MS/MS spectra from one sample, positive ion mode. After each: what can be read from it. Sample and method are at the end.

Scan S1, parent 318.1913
strong (>30%): 318.192 [C15H28NO6+ precursor]
medium (5-30%): 85.029 [C4H5O2+] 111.082 139.075 [C8H11O2+] 157.088 175.096 [C8H15O4+] 259.116 [C12H19O6+]
weak (<5%): 179.012 215.103 219.784 238.107 [C12H16NO4+] 241.107 [C12H17O5+] 245.067 261.246
What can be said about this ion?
acylcarnitine; CAR 8:1;O2; C15H27NO6; [M+H]+. Observed at 2.1 min.

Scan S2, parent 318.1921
strong (>30%): 318.192 [C15H28NO6+ precursor]
medium (5-30%): 85.029 [C4H5O2+] 150.061 157.088 175.098 259.116 [C12H19O6+]
weak (<5%): 86.099 93.073 158.096 [C11H12N+] 159.071 183.110 213.111 [C11H17O4+] 241.106 [C12H17O5+] 260.121
Annotation?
acylcarnitine; CAR 8:1;O2; C15H27NO6; [M+H]+. Only the carbons, unsaturation and extra oxygens of the chain are known. Observed at 2.2 min.

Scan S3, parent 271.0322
strong (>30%): 156.011 [C6H6NO2S+ (*S(=O)(=O)c1ccc(N)cc1)] 271.033 [C9H11N4O2S2+ precursor]
medium (5-30%): 92.049 [C6H6N+ (*c1ccc(N)cc1)] 108.044 [C6H6NO+] 157.015
What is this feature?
Neutral formula C9H10N4O2S2 ([M+H]+); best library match sulfamethizole, SMILES c1(S(=O)(=O)Nc2nnc(C)s2)ccc(N)cc1. Class: Benzenoids / Benzene and substituted derivatives. Observed at 2.2 min.

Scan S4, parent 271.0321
strong (>30%): 156.012 [C6H6NO2S+ (*S(=O)(=O)c1ccc(N)cc1)] 271.033 [C9H11N4O2S2+ precursor]
medium (5-30%): 92.049 [C6H6N+ (*c1ccc(N)cc1)] 108.044 [C6H6NO+] 157.014
weak (<5%): 116.028 [C3H6N3S+]
Best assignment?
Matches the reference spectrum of sulfamethizole. Formula C9H10N4O2S2, ion [M+H]+, structure Cc1nnc(NS(=O)(=O)c2ccc(N)cc2)s1. Observed at 2.2 min.

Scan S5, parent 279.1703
strong (>30%): 120.081 [C8H10N+]
medium (5-30%): 120.025 120.057 121.085 150.060 162.056 [C9H8NO2+] 182.991 194.980 245.923 246.157 259.111 261.159 [C15H21N2O2+] 279.169 [C15H23N2O3+ precursor]
weak (<5%): 231.931
Annotation?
Likely formula C15H22N2O3 ([M+H]+, ion C15H23N2O3+). (p = 0.96). Observed at 2.5 min.

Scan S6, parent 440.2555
strong (>30%): 206.117 [C12H16NO2+] 294.217 [C16H28N3O2+] 440.254 [C25H34N3O4+ precursor]
medium (5-30%): 147.045 [C9H7O2+] 205.133 [C12H17N2O+] 223.143 [C12H19N2O2+] 277.193 425.240 426.244
weak (<5%): 107.051 207.121 218.117 [C13H16NO2+] 423.229 [C25H31N2O4+] 438.244
Best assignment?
Likely formula C25H33N3O4 ([M+H]+, ion C25H34N3O4+). Class: Cinnamic acids and derivatives. (p = 0.94). Observed at 2.6 min.
Possible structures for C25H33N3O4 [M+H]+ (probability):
  NCCCCN(CCCNC(=O)CCc1ccc(O)cc1)C(=O)C=Cc1ccc(O)cc1 (in silico): 0.13
  O=C(C=Cc1ccc(O)cc1)NCCCCNCCCNC(=O)CCc1ccc(O)cc1 (in silico): 0.09
  not listed: 0.78

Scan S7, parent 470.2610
strong (>30%): 101.070 [C4H9N2O+] 243.135 [C11H19N2O4+] 260.157 339.166 [C15H23N4O5+]
medium (5-30%): 132.101 [C6H14NO2+] 183.114 [C9H15N2O2+] 197.127 211.105 242.152 244.137 340.168 452.243 466.931 470.267
Identity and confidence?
Likely formula C21H35N5O7 ([M+H]+, ion C21H36N5O7+). Class: Polypeptides. (p = 0.90). Observed at 2.8 min.
Possible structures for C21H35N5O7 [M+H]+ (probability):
  CCC(C)C(NC(=O)C(CCC(N)=O)NC(=O)C(NC(=O)C1CCC(=O)N1)C(C)C)C(=O)O (in silico): 0.07
  CC(C)CC(NC(=O)C(CCC(N)=O)NC(=O)C(NC(=O)C1CCC(=O)N1)C(C)C)C(=O)O (in silico): 0.06
  not listed: 0.87

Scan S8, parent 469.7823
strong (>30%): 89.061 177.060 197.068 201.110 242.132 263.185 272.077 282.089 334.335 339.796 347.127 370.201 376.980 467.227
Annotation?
Unknown. Observed at 3.2 min.

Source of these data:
Source: Homo sapiens
Acquired on: impact
Run details: extract: ethanol-water (9:1); clinical group: healthy; method: C18 reverse phase, ESI positive, Maxis Impact HD; time: day 2; material: feces
Dataset: Malawi Legume Study
